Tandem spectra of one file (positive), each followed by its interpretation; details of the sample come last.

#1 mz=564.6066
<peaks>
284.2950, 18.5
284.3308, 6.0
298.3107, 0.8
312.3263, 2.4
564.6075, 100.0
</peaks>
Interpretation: C38H78NO+; most likely C38H77NO as [M+H]+. No structure assigned. Estimated probability 0.97. Observed at 66.9 min.
Peak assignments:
284.2950 = C18H38NO+
284.3308 = C19H42N+
298.3107 = C19H40NO+
312.3263 = C20H42NO+
564.6075 = C38H78NO+ (precursor)
Chance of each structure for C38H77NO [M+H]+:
CCCCCCCCCCCCCCCCCCCCNC(=O)CCCCCCCCCCCCCCCCC (in silico): 0.11
N-octadecylicosanamide, CCCCCCCCCCCCCCCCCCCC(=O)NCCCCCCCCCCCCCCCCCC: 0.07
CCCCCCCCCCCCCCCCCCCNC(=O)CCCCCCCCCCCCCCCCCC (in silico): 0.07
not listed: 0.75

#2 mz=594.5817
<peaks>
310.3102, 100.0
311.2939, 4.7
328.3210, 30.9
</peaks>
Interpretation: C38H76NO3+; most likely C38H75NO3 as [M+H]+. No structure assigned. Likely class: Fatty Acyls. Estimated probability 0.99. Observed at 63.9 min.
Peak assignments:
310.3102 = C20H40NO+
311.2939 = C20H39O2+
328.3210 = C20H42NO2+
Chance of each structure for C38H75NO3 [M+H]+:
2-(octadecanoylamino)ethyl octadecanoate, CCCCCCCCCCCCCCCCCC(=O)NCCOC(=O)CCCCCCCCCCCCCCCCC: 0.18
N-(2-hydroxyethyl)-N-octadecanoyloctadecanamide, CCCCCCCCCCCCCCCCCC(=O)N(CCO)C(=O)CCCCCCCCCCCCCCCCC: 0.03
not listed: 0.79

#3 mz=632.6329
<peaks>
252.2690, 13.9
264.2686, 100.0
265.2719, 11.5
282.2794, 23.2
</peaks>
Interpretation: Composition C42H82NO2+; not identified further. Estimated probability 1.00. Observed at 65.5 min.
Peak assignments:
252.2690 = C17H34N+
264.2686 = C18H34N+
282.2794 = C18H36NO+

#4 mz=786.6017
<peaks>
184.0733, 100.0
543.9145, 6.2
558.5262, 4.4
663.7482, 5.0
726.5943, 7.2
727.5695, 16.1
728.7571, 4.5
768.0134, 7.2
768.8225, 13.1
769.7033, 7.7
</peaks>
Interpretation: phosphatidylcholine; PC 36:2; C44H84NO8P; [M+H]+. Observed at 85.4 min.
Peak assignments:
184.0733 = C5H15NO4P+
558.5262 = C37H68NO2+

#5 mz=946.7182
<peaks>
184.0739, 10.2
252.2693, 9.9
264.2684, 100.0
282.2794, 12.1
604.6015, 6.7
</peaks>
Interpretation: C52H100NO13+; most likely C52H99NO13 as [M+H]+. No structure assigned. Likely class: Sphingolipids. Estimated probability 0.98. Observed at 60.0 min.
Peak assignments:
184.0739 = C9H12O4+•
252.2693 = C17H34N+
264.2684 = C18H34N+
282.2794 = C18H36NO+
604.6015 = C40H78NO2+

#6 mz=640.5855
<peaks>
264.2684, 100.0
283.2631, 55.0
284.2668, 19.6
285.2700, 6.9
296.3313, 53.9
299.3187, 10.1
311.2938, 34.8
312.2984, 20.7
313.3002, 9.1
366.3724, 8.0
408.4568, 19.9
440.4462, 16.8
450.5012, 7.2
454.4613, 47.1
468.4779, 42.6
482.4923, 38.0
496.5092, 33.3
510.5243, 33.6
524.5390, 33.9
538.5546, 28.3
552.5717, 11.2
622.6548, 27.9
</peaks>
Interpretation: Composition C39H78NO5+; not identified further. Estimated probability 0.97. Observed at 63.5 min.
Peak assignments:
264.2684 = C18H34N+
283.2631 = C18H35O2+
296.3313 = C20H42N+
311.2938 = C20H39O2+
366.3724 = C24H48NO+
408.4568 = C28H58N+
440.4462 = C28H58NO2+
450.5012 = C31H64N+
454.4613 = C29H60NO2+
468.4779 = C30H62NO2+
482.4923 = C31H64NO2+
496.5092 = C32H66NO2+
510.5243 = C33H68NO2+
524.5390 = C34H70NO2+
538.5546 = C35H72NO2+
552.5717 = C36H74NO2+

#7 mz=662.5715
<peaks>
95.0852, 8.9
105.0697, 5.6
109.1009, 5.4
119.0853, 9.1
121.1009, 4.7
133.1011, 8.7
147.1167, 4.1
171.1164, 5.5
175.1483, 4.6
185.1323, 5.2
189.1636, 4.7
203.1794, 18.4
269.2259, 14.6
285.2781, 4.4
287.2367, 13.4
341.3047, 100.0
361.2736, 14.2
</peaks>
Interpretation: diacylglycerol; DG 18:0_20:4; C41H72O5; [M+NH4]+. Observed at 61.7 min.
Peak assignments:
95.0852 = C7H11+
105.0697 = C8H9+
109.1009 = C8H13+
119.0853 = C9H11+
121.1009 = C9H13+
133.1011 = C10H13+
147.1167 = C11H15+
171.1164 = C13H15+
175.1483 = C13H19+
185.1323 = C14H17+
189.1636 = C14H21+
203.1794 = C15H23+
269.2259 = C20H29+
285.2781 = C18H37O2+
287.2367 = C20H31O+
341.3047 = C21H41O3+
361.2736 = C23H37O3+

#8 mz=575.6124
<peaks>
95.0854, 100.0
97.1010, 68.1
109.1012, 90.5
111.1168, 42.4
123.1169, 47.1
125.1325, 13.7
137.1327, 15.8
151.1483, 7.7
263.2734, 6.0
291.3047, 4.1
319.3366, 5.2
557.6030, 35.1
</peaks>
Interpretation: C40H79O+; most likely C40H78O as [M+H]+. No structure assigned. Estimated probability 0.86. Observed at 72.4 min.
Peak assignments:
95.0854 = C7H11+
97.1010 = C7H13+
109.1012 = C8H13+
111.1168 = C8H15+
123.1169 = C9H15+
125.1325 = C9H17+
137.1327 = C10H17+
151.1483 = C11H19+
263.2734 = C19H35+
291.3047 = C21H39+
319.3366 = C23H43+
557.6030 = C40H77+
Chance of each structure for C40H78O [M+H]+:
C=C(CCCC(C)CCCC(C)CCCC(C)C)C(CO)CC=C(C)CCCC(C)CCCC(C)CCCC(C)C: 0.04
CC(=CCC(O)C=C(C)CCCC(C)CCCC(C)CCCC(C)C)CCCC(C)CCCC(C)CCCC(C)C: 0.04
CCCCCCCCC=CCCCCCCCCCCCCCCCCCCCCCCCCCCCCC(C)=O (in silico): 0.03
not listed: 0.89

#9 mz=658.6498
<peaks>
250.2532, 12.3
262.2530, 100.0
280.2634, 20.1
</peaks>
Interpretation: Composition C44H84NO2+; not identified further. Likely class: Fatty Acyls. Estimated probability 0.99. Observed at 66.0 min.
Peak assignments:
250.2532 = C17H32N+
262.2530 = C18H32N+
280.2634 = C18H34NO+

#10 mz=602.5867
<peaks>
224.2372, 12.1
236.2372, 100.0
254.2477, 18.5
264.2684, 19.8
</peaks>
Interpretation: Composition C40H76NO2+; not identified further. Likely class: Sphingolipids. Estimated probability 1.00. Observed at 61.9 min.
Peak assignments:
224.2372 = C15H30N+
236.2372 = C16H30N+
254.2477 = C16H32NO+
264.2684 = C18H34N+

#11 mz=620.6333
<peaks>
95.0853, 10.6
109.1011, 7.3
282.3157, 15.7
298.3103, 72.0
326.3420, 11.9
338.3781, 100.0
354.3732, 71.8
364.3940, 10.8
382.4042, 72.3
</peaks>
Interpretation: Composition C41H82NO2+; not identified further. Estimated probability 0.97. Observed at 70.9 min.
Peak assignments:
95.0853 = C7H11+
109.1011 = C8H13+
282.3157 = C19H40N+
298.3103 = C19H40NO+
326.3420 = C21H44NO+
338.3781 = C23H48N+
354.3732 = C23H48NO+
364.3940 = C25H50N+
382.4042 = C25H52NO+

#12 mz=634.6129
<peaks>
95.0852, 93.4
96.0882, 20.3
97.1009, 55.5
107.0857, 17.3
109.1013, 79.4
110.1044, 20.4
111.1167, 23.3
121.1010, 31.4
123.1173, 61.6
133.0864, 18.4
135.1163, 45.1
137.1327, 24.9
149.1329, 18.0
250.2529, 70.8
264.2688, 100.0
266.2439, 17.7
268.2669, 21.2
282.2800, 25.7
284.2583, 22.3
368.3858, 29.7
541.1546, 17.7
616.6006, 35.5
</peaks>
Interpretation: Cer 41:2;O2, C41H79NO3, [M+H]+; ceramide by its class-specific fragments. Observed at 62.8 min.
Peak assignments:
95.0852 = C7H11+
97.1009 = C7H13+
107.0857 = C8H11+
109.1013 = C8H13+
111.1167 = C8H15+
121.1010 = C9H13+
123.1173 = C9H15+
135.1163 = C10H15+
137.1327 = C10H17+
149.1329 = C11H17+
250.2529 = C17H32N+
264.2688 = C18H34N+
282.2800 = C18H36NO+
284.2583 = C17H34NO2+
616.6006 = C41H78NO2+

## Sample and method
Species: Homo sapiens
Acquired on: LTQ Orbitrap Velos
Sample: treatment: icMERS-CoV infection; method: lipidomics LC-MS/MS, positive mode, HSS T3, LTQ Orbitrap Velos; time: 24 h; material: primary lung fibroblasts
Title: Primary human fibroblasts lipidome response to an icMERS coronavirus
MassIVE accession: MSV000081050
